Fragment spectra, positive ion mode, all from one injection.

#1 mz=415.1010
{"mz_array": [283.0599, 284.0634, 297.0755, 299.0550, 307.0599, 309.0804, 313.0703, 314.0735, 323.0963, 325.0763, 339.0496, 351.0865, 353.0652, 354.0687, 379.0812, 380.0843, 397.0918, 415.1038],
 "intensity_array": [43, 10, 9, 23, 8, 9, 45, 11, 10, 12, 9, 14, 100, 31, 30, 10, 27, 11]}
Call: The ion is C21H19O9+. Possibly formed in the source. Observed at 182 s.

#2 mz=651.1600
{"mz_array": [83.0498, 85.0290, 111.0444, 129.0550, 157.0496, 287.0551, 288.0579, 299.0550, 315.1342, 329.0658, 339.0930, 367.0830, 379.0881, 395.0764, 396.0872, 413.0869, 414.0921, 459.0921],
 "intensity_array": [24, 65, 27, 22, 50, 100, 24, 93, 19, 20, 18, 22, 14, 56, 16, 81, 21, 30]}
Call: Fragment formulas: 299.0550 C16H11O6+, 287.0551 C15H11O6+. Ion C29H31O17+, likely [M+H]+ of C29H30O17; structure open. Observed at 186 s.

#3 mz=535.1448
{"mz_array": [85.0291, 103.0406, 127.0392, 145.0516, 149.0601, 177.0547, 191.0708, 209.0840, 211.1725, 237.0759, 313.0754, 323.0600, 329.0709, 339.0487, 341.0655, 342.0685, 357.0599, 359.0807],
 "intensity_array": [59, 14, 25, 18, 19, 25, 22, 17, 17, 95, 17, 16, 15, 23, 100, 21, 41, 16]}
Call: Fragments: 341.0655 C18H13O7+, 237.0759 C12H13O5+. The ion is C25H27O13+. Observed at 186 s.
Possible structures for C25H26O13 [M+H]+ (probability): COc1cc(-c2coc3cc4c(c(OC)c3c2=O)OCO4)cc(OC)c1OC1OC(CO)C(O)C(O)C1O: 6%; COC(=O)c1c(C)c2c(c(OC)c1OC1OC(CO)C(O)C(O)C1O)C(=O)c1ccc(OC)c(O)c1C2=O (in silico): 5%; none of these: 89%

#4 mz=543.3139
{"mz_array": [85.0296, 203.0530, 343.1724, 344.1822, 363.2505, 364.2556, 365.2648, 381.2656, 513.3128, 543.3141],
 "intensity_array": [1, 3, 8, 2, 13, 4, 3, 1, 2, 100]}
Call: Ion C26H48NaO10+, likely [M+Na]+ of C26H48O10; structure open. Observed at 184 s.

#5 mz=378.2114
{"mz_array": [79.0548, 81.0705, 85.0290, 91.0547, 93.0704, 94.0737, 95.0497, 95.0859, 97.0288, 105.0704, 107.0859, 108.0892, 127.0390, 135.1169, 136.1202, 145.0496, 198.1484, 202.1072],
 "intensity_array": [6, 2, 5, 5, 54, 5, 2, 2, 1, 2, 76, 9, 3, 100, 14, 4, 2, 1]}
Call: Ion C17H32NO8+, likely [M+NH4]+ of C17H28O8; structure open. Observed at 179 s.

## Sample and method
Organism or sample type: Zea mays
Instrument: Q-Exactive
Sample: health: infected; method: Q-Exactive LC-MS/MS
Dataset: 3D-Maize I
